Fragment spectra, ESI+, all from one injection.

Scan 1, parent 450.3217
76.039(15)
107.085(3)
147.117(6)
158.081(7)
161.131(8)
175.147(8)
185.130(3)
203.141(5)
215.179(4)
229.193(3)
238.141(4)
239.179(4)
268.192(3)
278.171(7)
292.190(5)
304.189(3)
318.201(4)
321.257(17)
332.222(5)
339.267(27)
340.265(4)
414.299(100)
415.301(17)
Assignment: [M+H]+ of C26H43NO5: Glycoursodeoxycholic acid, CC(CCC(=O)NCC(=O)O)C1CCC2C3C(O)CC4CC(O)CCC4(C)C3CCC12C, or an isomer much like it. Likely class: Steroids and steroid derivatives.
Ranked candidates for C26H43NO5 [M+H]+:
- glycodeoxycholic acid, CC(CCC(=O)NCC(=O)O)C1CCC2C3CCC4CC(O)CCC4(C)C3CC(O)C12C (0.30)
- Glycoursodeoxycholic acid, CC(CCC(=O)NCC(=O)O)C1CCC2C3C(O)CC4CC(O)CCC4(C)C3CCC12C (0.11)
- something else (0.59)
Annotated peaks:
- 414.299 C26H40NO3+ (loss of 2 H2O)
- 339.267 C24H35O+
- 332.222 C20H30NO3+
- 321.257 C24H33+
- 292.190 C17H26NO3+
- 158.081 C7H12NO3+
- 147.117 C11H15+
- 76.039 C2H6NO2+

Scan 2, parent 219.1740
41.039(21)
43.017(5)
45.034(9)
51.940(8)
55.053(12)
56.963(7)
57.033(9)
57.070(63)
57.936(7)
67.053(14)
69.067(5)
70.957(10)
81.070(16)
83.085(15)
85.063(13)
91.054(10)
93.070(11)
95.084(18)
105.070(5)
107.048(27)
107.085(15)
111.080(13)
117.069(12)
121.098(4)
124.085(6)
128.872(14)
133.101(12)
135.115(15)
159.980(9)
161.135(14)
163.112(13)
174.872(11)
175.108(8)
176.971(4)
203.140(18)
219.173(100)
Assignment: Ion formula C15H23O+; adduct and structure open.
Annotated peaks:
- 219.173 precursor
- 163.112 C11H15O+ (loss of C4H8)
- 133.101 C10H13+ (loss of C5H10O)
- 117.069 C9H9+
- 111.080 C7H11O+
- 107.085 C8H11+
- 107.048 C7H7O+
- 105.070 C8H9+
- 93.070 C7H9+
- 91.054 C7H7+
- 83.085 C6H11+
- 81.070 C6H9+
- 67.053 C5H7+
- 57.070 C4H9+
- 57.033 C3H5O+
- 45.034 C2H5O+
- 43.017 C2H3O+
- 41.039 C3H5+

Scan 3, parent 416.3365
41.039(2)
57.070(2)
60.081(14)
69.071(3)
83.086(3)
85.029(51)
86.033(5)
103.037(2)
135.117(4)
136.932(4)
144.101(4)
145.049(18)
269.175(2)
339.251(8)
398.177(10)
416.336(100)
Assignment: [M+H]+ of CAR 16:0;O, C23H45NO5 (rule-based lipid annotation).
Annotated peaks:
- 416.336 precursor
- 339.251 C20H35O4+ (loss of C3H11NO)
- 145.049 C6H9O4+
- 135.117 C10H15+
- 85.029 C4H5O2+
- 83.086 C6H11+
- 69.071 C5H9+
- 60.081 C3H10N+

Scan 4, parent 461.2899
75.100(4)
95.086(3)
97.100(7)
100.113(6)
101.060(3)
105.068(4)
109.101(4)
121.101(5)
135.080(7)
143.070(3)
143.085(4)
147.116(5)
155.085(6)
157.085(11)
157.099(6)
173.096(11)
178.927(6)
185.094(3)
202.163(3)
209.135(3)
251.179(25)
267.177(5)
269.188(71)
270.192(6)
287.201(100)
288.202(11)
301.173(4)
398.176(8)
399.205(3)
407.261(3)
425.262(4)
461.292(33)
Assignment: Ion C27H41O6+, likely [M+H]+ of C27H40O6; structure open. Likely class: Steroids and steroid derivatives.
Annotated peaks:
- 461.292 precursor
- 287.201 C19H27O2+
- 269.188 C19H25O+
- 251.179 C19H23+
- 173.096 C12H13O+
- 157.085 C8H13O3+
- 155.085 C12H11+
- 147.116 C11H15+
- 135.080 C9H11O+
- 121.101 C9H13+

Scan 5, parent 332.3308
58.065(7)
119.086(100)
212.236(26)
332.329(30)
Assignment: Ion formula C23H42N+; adduct and structure open. Likely class: Benzene and substituted derivatives.
Annotated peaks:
- 332.329 precursor
- 212.236 C14H30N+
- 119.086 C9H11+
- 58.065 C3H8N+

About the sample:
Source: Homo sapiens
Mass spectrometer: 6545 Q-TOF LC/MS
Title: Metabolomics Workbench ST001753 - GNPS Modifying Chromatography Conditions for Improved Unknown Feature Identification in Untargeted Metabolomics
Tags: GNPS
